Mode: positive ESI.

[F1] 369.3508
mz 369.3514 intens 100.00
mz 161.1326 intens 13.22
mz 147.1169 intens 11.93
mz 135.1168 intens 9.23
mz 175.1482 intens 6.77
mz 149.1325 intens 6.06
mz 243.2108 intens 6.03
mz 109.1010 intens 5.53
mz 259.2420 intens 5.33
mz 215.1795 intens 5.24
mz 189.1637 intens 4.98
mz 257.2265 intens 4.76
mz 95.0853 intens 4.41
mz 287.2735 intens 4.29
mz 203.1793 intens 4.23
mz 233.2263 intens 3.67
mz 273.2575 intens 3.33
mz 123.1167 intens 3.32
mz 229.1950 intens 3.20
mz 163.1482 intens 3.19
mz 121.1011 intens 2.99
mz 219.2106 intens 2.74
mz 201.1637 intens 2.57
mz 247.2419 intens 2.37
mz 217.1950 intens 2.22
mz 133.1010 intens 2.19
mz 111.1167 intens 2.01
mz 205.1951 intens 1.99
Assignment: The ion is C27H45+. Estimated probability 1.00. Retention time: 28.4 min.
Annotated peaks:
  369.3514 = C27H45+ (precursor)
  287.2735 = C21H35+ (C6H10 lost)
  273.2575 = C20H33+ (C7H12 lost)
  259.2420 = C19H31+
  257.2265 = C19H29+
  247.2419 = C18H31+
  243.2108 = C18H27+
  233.2263 = C17H29+
  229.1950 = C17H25+
  219.2106 = C16H27+
  217.1950 = C16H25+
  215.1795 = C16H23+
  205.1951 = C15H25+
  203.1793 = C15H23+
  201.1637 = C15H21+
  189.1637 = C14H21+
  175.1482 = C13H19+
  163.1482 = C12H19+
  161.1326 = C12H17+
  149.1325 = C11H17+
  147.1169 = C11H15+
  135.1168 = C10H15+
  133.1010 = C10H13+
  123.1167 = C9H15+
  121.1011 = C9H13+
  111.1167 = C8H15+
  109.1010 = C8H13+
  95.0853 = C7H11+

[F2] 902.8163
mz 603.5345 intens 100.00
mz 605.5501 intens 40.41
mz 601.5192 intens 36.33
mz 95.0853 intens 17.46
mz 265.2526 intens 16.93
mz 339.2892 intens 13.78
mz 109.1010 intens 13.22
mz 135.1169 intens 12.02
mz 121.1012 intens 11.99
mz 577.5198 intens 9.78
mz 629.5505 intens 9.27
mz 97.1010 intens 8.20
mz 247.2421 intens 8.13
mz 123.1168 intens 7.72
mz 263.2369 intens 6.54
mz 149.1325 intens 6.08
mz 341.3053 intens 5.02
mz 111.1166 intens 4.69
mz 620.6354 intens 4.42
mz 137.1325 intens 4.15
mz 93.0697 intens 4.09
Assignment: [M+NH4]+ of TG 54:3, C57H104O6 (rule-based lipid annotation). Sum composition; the individual chains are not resolved. Retention time: 28.5 min.
Annotated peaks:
  629.5505 = C41H73O4+
  620.6354 = C41H82NO2+
  605.5501 = C39H73O4+
  603.5345 = C39H71O4+
  601.5192 = C39H69O4+
  577.5198 = C37H69O4+
  341.3053 = C21H41O3+
  339.2892 = C21H39O3+
  265.2526 = C18H33O+
  263.2369 = C18H31O+
  247.2421 = C18H31+
  149.1325 = C11H17+
  137.1325 = C10H17+
  135.1169 = C10H15+
  123.1168 = C9H15+
  121.1012 = C9H13+
  111.1166 = C8H15+
  109.1010 = C8H13+
  97.1010 = C7H13+
  95.0853 = C7H11+
  93.0697 = C7H9+

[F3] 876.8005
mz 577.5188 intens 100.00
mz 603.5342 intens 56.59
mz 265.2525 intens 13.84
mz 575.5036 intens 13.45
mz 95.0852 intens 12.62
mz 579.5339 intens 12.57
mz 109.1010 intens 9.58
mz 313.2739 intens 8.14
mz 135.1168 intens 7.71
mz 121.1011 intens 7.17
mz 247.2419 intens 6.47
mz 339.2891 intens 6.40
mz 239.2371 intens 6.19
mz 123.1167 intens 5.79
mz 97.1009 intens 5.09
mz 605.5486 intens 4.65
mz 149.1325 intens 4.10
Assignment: triacylglycerol; TG 52:2; C55H102O6; [M+NH4]+. Only the total of carbons and double bonds is known. Retention time: 28.5 min.
Annotated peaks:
  605.5486 = C39H73O4+
  603.5342 = C39H71O4+
  579.5339 = C37H71O4+
  577.5188 = C37H69O4+
  575.5036 = C37H67O4+
  339.2891 = C21H39O3+
  313.2739 = C19H37O3+
  265.2525 = C18H33O+
  247.2419 = C18H31+
  239.2371 = C16H31O+
  149.1325 = C11H17+
  135.1168 = C10H15+
  123.1167 = C9H15+
  121.1011 = C9H13+
  109.1010 = C8H13+
  97.1009 = C7H13+
  95.0852 = C7H11+

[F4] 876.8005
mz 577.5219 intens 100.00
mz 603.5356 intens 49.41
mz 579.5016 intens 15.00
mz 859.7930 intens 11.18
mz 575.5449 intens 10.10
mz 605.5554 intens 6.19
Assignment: [M+NH4]+ of TG 52:2, C55H102O6 (rule-based lipid annotation). Retention time: 28.5 min.
Annotated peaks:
  603.5356 = C39H71O4+

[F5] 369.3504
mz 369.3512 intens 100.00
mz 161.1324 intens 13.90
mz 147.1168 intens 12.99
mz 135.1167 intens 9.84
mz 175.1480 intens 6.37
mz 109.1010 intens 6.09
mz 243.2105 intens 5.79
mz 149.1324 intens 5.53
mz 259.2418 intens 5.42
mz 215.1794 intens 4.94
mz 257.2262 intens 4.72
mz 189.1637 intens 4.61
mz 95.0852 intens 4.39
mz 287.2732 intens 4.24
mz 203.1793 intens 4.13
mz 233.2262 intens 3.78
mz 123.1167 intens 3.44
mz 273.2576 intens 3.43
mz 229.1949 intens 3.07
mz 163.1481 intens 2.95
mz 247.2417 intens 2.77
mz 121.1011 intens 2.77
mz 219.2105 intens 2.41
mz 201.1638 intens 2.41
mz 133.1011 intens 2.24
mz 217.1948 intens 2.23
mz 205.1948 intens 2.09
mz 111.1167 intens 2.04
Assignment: The ion is C27H45+. Likely class: Steroids and steroid derivatives. Estimated probability 1.00. Retention time: 28.6 min.
Annotated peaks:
  369.3512 = C27H45+ (precursor)
  287.2732 = C21H35+ (C6H10 lost)
  273.2576 = C20H33+ (C7H12 lost)
  259.2418 = C19H31+
  257.2262 = C19H29+
  247.2417 = C18H31+
  243.2105 = C18H27+
  233.2262 = C17H29+
  229.1949 = C17H25+
  219.2105 = C16H27+
  217.1948 = C16H25+
  215.1794 = C16H23+
  205.1948 = C15H25+
  203.1793 = C15H23+
  201.1638 = C15H21+
  189.1637 = C14H21+
  175.1480 = C13H19+
  163.1481 = C12H19+
  161.1324 = C12H17+
  149.1324 = C11H17+
  147.1168 = C11H15+
  135.1167 = C10H15+
  133.1011 = C10H13+
  123.1167 = C9H15+
  121.1011 = C9H13+
  111.1167 = C8H15+
  109.1010 = C8H13+
  95.0852 = C7H11+

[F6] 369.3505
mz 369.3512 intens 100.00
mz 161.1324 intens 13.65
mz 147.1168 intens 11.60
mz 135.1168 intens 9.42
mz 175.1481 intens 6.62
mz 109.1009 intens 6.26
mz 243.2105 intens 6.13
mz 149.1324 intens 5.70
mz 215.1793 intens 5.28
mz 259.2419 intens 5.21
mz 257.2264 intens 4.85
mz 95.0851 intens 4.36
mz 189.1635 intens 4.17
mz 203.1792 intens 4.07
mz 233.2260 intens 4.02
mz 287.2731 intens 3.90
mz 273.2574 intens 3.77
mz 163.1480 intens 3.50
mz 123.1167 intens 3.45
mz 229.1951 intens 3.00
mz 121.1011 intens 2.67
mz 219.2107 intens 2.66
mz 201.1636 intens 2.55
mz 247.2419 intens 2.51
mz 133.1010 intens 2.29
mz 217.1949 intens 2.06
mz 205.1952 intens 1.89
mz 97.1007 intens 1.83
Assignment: The ion is C27H45+. Estimated probability 1.00. Retention time: 28.7 min.
Annotated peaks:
  369.3512 = C27H45+ (precursor)
  287.2731 = C21H35+ (C6H10 lost)
  273.2574 = C20H33+ (C7H12 lost)
  259.2419 = C19H31+
  257.2264 = C19H29+
  247.2419 = C18H31+
  243.2105 = C18H27+
  233.2260 = C17H29+
  229.1951 = C17H25+
  219.2107 = C16H27+
  217.1949 = C16H25+
  215.1793 = C16H23+
  205.1952 = C15H25+
  203.1792 = C15H23+
  201.1636 = C15H21+
  189.1635 = C14H21+
  175.1481 = C13H19+
  163.1480 = C12H19+
  161.1324 = C12H17+
  149.1324 = C11H17+
  147.1168 = C11H15+
  135.1168 = C10H15+
  133.1010 = C10H13+
  123.1167 = C9H15+
  121.1011 = C9H13+
  109.1009 = C8H13+
  97.1007 = C7H13+
  95.0851 = C7H11+

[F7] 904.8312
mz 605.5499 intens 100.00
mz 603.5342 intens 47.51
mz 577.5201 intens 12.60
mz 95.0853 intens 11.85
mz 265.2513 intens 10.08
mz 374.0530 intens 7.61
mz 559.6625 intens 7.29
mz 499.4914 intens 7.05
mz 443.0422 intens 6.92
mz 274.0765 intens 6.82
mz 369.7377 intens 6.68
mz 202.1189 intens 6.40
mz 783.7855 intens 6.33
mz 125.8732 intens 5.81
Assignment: Level 3: TG 54:2 | C57H106O6 | [M+NH4]+. Sum composition; the individual chains are not resolved. Retention time: 28.7 min.
Annotated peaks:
  605.5499 = C39H73O4+
  603.5342 = C39H71O4+
  577.5201 = C37H69O4+
  265.2513 = C18H33O+
  95.0853 = C7H11+

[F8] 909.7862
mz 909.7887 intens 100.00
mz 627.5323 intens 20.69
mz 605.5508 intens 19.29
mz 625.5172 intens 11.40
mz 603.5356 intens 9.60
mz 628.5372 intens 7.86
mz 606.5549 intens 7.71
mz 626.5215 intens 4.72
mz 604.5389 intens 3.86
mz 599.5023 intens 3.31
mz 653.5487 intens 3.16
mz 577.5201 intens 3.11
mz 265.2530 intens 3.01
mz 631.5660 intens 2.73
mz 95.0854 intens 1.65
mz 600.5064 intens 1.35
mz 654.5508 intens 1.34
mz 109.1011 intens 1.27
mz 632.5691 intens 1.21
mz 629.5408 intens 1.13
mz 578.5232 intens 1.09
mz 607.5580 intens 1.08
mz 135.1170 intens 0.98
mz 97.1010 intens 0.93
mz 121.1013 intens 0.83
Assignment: Likely formula C57H106O6 ([M+Na]+, ion C57H106NaO6+). Likely class: Glycerolipids. Estimated probability 0.96. Retention time: 28.8 min.
Annotated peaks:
  909.7887 = C57H106NaO6+ (precursor)
  653.5487 = C41H74NaO4+
  625.5172 = C39H70NaO4+
  605.5508 = C39H73O4+
  603.5356 = C39H71O4+
  577.5201 = C37H69O4+
  265.2530 = C18H33O+
  135.1170 = C10H15+
  121.1013 = C9H13+
  109.1011 = C8H13+
  97.1010 = C7H13+
  95.0854 = C7H11+

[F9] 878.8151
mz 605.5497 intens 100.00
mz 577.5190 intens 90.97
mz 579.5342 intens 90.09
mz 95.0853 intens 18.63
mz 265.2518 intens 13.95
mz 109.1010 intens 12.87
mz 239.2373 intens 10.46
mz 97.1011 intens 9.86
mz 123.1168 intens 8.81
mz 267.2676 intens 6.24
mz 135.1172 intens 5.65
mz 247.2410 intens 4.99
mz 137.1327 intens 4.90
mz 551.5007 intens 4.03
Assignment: Level 3: TG 52:1 | C55H104O6 | [M+NH4]+. Sum composition; the individual chains are not resolved. Retention time: 28.8 min.
Annotated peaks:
  605.5497 = C39H73O4+
  579.5342 = C37H71O4+
  577.5190 = C37H69O4+
  551.5007 = C35H67O4+
  267.2676 = C18H35O+
  265.2518 = C18H33O+
  247.2410 = C18H31+
  239.2373 = C16H31O+
  137.1327 = C10H17+
  135.1172 = C10H15+
  123.1168 = C9H15+
  109.1010 = C8H13+
  97.1011 = C7H13+
  95.0853 = C7H11+

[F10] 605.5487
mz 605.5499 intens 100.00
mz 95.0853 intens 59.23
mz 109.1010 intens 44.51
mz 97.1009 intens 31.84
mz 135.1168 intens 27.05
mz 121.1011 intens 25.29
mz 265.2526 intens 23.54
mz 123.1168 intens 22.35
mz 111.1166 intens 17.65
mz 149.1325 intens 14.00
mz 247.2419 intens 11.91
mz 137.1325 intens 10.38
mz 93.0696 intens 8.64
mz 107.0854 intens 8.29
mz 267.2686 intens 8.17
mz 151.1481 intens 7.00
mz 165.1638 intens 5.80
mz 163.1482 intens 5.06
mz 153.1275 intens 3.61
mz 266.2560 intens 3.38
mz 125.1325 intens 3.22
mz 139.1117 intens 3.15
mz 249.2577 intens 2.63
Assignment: The ion is C39H73O4+. Likely class: Glycerolipids. Estimated probability 0.96. Retention time: 28.8 min.
Annotated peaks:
  605.5499 = C39H73O4+ (precursor)
  267.2686 = C18H35O+
  265.2526 = C18H33O+
  249.2577 = C18H33+
  247.2419 = C18H31+
  165.1638 = C12H21+
  163.1482 = C12H19+
  153.1275 = C10H17O+
  151.1481 = C11H19+
  149.1325 = C11H17+
  139.1117 = C9H15O+
  137.1325 = C10H17+
  135.1168 = C10H15+
  125.1325 = C9H17+
  123.1168 = C9H15+
  121.1011 = C9H13+
  111.1166 = C8H15+
  109.1010 = C8H13+
  107.0854 = C8H11+
  97.1009 = C7H13+
  95.0853 = C7H11+
  93.0696 = C7H9+

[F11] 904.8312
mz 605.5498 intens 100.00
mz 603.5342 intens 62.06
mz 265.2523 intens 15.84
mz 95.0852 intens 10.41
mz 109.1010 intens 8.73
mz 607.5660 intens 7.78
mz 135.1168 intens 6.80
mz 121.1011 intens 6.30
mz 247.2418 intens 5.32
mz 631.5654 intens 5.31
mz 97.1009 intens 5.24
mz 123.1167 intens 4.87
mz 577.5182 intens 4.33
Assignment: triacylglycerol; TG 54:2; C57H106O6; [M+NH4]+. Sum composition; the individual chains are not resolved. Retention time: 28.9 min.
Annotated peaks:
  631.5654 = C41H75O4+
  607.5660 = C39H75O4+
  605.5498 = C39H73O4+
  603.5342 = C39H71O4+
  577.5182 = C37H69O4+
  265.2523 = C18H33O+
  247.2418 = C18H31+
  135.1168 = C10H15+
  123.1167 = C9H15+
  121.1011 = C9H13+
  109.1010 = C8H13+
  97.1009 = C7H13+
  95.0852 = C7H11+

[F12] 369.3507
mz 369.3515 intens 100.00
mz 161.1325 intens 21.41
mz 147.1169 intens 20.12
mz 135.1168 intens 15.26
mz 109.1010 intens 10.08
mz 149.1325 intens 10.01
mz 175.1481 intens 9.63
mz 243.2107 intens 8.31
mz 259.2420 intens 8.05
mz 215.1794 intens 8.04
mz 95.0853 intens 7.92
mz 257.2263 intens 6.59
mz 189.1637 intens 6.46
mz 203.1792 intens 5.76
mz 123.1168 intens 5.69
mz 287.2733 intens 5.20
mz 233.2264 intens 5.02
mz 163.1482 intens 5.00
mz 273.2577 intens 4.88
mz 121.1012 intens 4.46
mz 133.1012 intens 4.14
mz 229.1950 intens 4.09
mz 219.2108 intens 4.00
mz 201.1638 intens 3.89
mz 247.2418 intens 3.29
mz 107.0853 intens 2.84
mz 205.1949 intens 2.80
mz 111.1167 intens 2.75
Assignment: The ion is C27H45+. Likely class: Steroids and steroid derivatives. Estimated probability 1.00. Retention time: 28.9 min.
Annotated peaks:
  369.3515 = C27H45+ (precursor)
  287.2733 = C21H35+ (C6H10 lost)
  273.2577 = C20H33+ (C7H12 lost)
  259.2420 = C19H31+
  257.2263 = C19H29+
  247.2418 = C18H31+
  243.2107 = C18H27+
  233.2264 = C17H29+
  229.1950 = C17H25+
  219.2108 = C16H27+
  215.1794 = C16H23+
  205.1949 = C15H25+
  203.1792 = C15H23+
  201.1638 = C15H21+
  189.1637 = C14H21+
  175.1481 = C13H19+
  163.1482 = C12H19+
  161.1325 = C12H17+
  149.1325 = C11H17+
  147.1169 = C11H15+
  135.1168 = C10H15+
  133.1012 = C10H13+
  123.1168 = C9H15+
  121.1012 = C9H13+
  111.1167 = C8H15+
  109.1010 = C8H13+
  107.0853 = C8H11+
  95.0853 = C7H11+

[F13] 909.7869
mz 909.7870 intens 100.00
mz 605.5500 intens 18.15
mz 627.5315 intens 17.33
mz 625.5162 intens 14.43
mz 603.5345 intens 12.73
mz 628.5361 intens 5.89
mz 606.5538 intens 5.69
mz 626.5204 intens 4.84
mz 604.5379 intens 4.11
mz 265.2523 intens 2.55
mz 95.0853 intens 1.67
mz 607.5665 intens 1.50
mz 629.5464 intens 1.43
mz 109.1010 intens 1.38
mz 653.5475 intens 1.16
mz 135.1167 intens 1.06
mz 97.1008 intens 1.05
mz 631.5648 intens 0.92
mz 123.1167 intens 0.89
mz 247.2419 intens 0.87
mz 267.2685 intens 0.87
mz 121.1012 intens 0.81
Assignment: Likely formula C57H106O6 ([M+Na]+, ion C57H106NaO6+). Likely class: Glycerolipids. Estimated probability 0.96. Retention time: 28.9 min.
Annotated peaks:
  909.7870 = C57H106NaO6+ (precursor)
  653.5475 = C41H74NaO4+
  629.5464 = C39H74NaO4+
  625.5162 = C39H70NaO4+
  607.5665 = C39H75O4+
  267.2685 = C18H35O+
  265.2523 = C18H33O+
  247.2419 = C18H31+
  135.1167 = C10H15+
  123.1167 = C9H15+
  121.1012 = C9H13+
  109.1010 = C8H13+
  97.1008 = C7H13+
  95.0853 = C7H11+

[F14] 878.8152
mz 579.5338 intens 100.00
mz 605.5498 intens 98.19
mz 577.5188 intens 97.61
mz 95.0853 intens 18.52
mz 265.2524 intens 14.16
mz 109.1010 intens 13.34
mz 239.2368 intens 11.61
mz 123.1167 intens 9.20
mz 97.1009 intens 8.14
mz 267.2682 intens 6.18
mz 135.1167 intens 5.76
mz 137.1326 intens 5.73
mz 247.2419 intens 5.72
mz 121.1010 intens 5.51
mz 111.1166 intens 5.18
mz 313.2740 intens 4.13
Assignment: Lipid: TG 52:1 (C55H104O6, [M+NH4]+). Sum composition; the individual chains are not resolved. Retention time: 28.9 min.
Annotated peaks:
  605.5498 = C39H73O4+
  579.5338 = C37H71O4+
  577.5188 = C37H69O4+
  313.2740 = C19H37O3+
  267.2682 = C18H35O+
  265.2524 = C18H33O+
  247.2419 = C18H31+
  239.2368 = C16H31O+
  137.1326 = C10H17+
  135.1167 = C10H15+
  123.1167 = C9H15+
  121.1010 = C9H13+
  111.1166 = C8H15+
  109.1010 = C8H13+
  97.1009 = C7H13+
  95.0853 = C7H11+

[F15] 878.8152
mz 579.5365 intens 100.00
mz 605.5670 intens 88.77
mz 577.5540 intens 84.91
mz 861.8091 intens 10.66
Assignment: Best ion formula, uncertain: C55H108NO6+. Retention time: 28.9 min.
Annotated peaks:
  579.5365 = C37H71O4+
  577.5540 = C38H73O3+

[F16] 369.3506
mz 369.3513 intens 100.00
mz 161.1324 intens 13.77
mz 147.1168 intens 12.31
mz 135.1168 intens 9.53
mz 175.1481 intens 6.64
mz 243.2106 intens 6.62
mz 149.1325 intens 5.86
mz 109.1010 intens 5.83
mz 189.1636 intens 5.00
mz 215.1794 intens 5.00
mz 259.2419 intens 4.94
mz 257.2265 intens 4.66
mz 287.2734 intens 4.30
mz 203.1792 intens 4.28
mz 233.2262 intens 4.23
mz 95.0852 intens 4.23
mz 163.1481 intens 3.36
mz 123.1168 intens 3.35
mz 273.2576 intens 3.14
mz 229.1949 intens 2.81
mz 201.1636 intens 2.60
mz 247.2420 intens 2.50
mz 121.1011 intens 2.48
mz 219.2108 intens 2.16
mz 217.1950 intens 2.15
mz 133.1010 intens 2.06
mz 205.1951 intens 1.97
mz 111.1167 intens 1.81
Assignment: The ion is C27H45+. Likely class: Steroids and steroid derivatives. Estimated probability 1.00. Retention time: 29.0 min.
Annotated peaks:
  369.3513 = C27H45+ (precursor)
  287.2734 = C21H35+ (C6H10 lost)
  273.2576 = C20H33+ (C7H12 lost)
  259.2419 = C19H31+
  257.2265 = C19H29+
  247.2420 = C18H31+
  243.2106 = C18H27+
  233.2262 = C17H29+
  229.1949 = C17H25+
  219.2108 = C16H27+
  217.1950 = C16H25+
  215.1794 = C16H23+
  205.1951 = C15H25+
  203.1792 = C15H23+
  201.1636 = C15H21+
  189.1636 = C14H21+
  175.1481 = C13H19+
  163.1481 = C12H19+
  161.1324 = C12H17+
  149.1325 = C11H17+
  147.1168 = C11H15+
  135.1168 = C10H15+
  133.1010 = C10H13+
  123.1168 = C9H15+
  121.1011 = C9H13+
  111.1167 = C8H15+
  109.1010 = C8H13+
  95.0852 = C7H11+

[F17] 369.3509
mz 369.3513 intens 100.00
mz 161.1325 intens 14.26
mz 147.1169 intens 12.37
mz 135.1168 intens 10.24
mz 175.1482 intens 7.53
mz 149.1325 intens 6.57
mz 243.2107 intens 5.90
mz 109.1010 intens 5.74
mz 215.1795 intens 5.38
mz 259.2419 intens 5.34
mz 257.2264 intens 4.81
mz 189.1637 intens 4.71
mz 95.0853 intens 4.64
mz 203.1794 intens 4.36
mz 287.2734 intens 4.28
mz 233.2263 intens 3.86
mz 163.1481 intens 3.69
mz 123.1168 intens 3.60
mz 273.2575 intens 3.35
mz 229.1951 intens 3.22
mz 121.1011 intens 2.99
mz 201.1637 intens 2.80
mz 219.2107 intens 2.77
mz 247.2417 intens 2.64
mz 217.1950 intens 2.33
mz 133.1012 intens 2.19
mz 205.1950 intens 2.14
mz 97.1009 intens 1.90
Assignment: The ion is C27H45+. Likely class: Steroids and steroid derivatives. Estimated probability 1.00. Retention time: 29.2 min.
Annotated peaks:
  369.3513 = C27H45+ (precursor)
  287.2734 = C21H35+ (C6H10 lost)
  273.2575 = C20H33+ (C7H12 lost)
  259.2419 = C19H31+
  257.2264 = C19H29+
  247.2417 = C18H31+
  243.2107 = C18H27+
  233.2263 = C17H29+
  229.1951 = C17H25+
  219.2107 = C16H27+
  217.1950 = C16H25+
  215.1795 = C16H23+
  205.1950 = C15H25+
  203.1794 = C15H23+
  201.1637 = C15H21+
  189.1637 = C14H21+
  175.1482 = C13H19+
  163.1481 = C12H19+
  161.1325 = C12H17+
  149.1325 = C11H17+
  147.1169 = C11H15+
  135.1168 = C10H15+
  133.1012 = C10H13+
  123.1168 = C9H15+
  121.1011 = C9H13+
  109.1010 = C8H13+
  97.1009 = C7H13+
  95.0853 = C7H11+

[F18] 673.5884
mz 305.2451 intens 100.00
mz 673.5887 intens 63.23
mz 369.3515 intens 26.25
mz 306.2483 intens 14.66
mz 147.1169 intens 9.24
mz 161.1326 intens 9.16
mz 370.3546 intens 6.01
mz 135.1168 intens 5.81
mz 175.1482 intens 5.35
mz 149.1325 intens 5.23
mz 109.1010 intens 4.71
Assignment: Likely formula C45H78O2 ([M+Na]+, ion C45H78NaO2+). Likely class: Steroids and steroid derivatives. Estimated probability 0.97. Retention time: 29.2 min.
Annotated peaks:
  673.5887 = C45H78NaO2+ (precursor)
  369.3515 = C27H45+
  305.2451 = C18H34NaO2+
  175.1482 = C13H19+
  161.1326 = C12H17+
  149.1325 = C11H17+
  147.1169 = C11H15+
  135.1168 = C10H15+
  109.1010 = C8H13+

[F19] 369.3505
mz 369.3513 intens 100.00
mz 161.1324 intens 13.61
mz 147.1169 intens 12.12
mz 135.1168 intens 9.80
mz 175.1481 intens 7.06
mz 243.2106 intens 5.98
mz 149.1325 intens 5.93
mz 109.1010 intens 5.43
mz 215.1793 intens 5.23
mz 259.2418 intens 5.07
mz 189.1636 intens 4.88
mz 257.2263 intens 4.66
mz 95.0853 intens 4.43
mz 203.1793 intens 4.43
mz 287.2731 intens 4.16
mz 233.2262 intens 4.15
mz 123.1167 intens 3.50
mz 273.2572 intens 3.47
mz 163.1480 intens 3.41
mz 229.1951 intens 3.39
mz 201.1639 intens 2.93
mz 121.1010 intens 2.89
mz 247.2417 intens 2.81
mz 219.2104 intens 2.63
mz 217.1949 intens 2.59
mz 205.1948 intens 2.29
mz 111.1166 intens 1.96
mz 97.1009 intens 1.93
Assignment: The ion is C27H45+. Likely class: Steroids and steroid derivatives. May be an in-source fragment. Estimated probability 1.00. Retention time: 29.3 min.
Annotated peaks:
  369.3513 = C27H45+ (precursor)
  287.2731 = C21H35+ (C6H10 lost)
  273.2572 = C20H33+ (C7H12 lost)
  259.2418 = C19H31+
  257.2263 = C19H29+
  247.2417 = C18H31+
  243.2106 = C18H27+
  233.2262 = C17H29+
  229.1951 = C17H25+
  219.2104 = C16H27+
  217.1949 = C16H25+
  215.1793 = C16H23+
  205.1948 = C15H25+
  203.1793 = C15H23+
  201.1639 = C15H21+
  189.1636 = C14H21+
  175.1481 = C13H19+
  163.1480 = C12H19+
  161.1324 = C12H17+
  149.1325 = C11H17+
  147.1169 = C11H15+
  135.1168 = C10H15+
  123.1167 = C9H15+
  121.1010 = C9H13+
  111.1166 = C8H15+
  109.1010 = C8H13+
  97.1009 = C7H13+
  95.0853 = C7H11+

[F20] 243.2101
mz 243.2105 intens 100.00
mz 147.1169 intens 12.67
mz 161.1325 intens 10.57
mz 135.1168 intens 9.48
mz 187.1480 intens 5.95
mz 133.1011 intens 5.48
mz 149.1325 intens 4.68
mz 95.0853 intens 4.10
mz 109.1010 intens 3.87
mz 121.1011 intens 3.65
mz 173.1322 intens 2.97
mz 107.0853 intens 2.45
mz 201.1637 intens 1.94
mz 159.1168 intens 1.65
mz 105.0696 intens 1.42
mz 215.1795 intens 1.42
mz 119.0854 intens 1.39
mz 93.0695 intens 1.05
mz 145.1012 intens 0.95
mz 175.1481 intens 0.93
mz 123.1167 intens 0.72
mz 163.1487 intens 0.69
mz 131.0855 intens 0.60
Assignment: The ion is C18H27+. Estimated probability 1.00. Retention time: 29.4 min.
Annotated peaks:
  243.2105 = C18H27+ (precursor)
  215.1795 = C16H23+ (C2H4 lost)
  201.1637 = C15H21+ (C3H6 lost)
  187.1480 = C14H19+ (C4H8 lost)
  175.1481 = C13H19+ (C5H8 lost)
  173.1322 = C13H17+ (C5H10 lost)
  163.1487 = C12H19+ (C6H8 lost)
  161.1325 = C12H17+ (C6H10 lost)
  159.1168 = C12H15+ (C6H12 lost)
  149.1325 = C11H17+ (C7H10 lost)
  147.1169 = C11H15+ (C7H12 lost)
  145.1012 = C11H13+ (C7H14 lost)
  135.1168 = C10H15+
  133.1011 = C10H13+
  131.0855 = C10H11+
  123.1167 = C9H15+
  121.1011 = C9H13+
  119.0854 = C9H11+
  109.1010 = C8H13+
  107.0853 = C8H11+
  105.0696 = C8H9+
  95.0853 = C7H11+
  93.0695 = C7H9+

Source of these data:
Sample origin: Homo sapiens
Instrument: LTQ Velos ETD
Preparation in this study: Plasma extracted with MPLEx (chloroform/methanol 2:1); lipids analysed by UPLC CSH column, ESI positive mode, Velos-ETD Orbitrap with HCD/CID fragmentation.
Material: blood plasma
Method: LC-MS/MS lipidomics, positive mode
Project: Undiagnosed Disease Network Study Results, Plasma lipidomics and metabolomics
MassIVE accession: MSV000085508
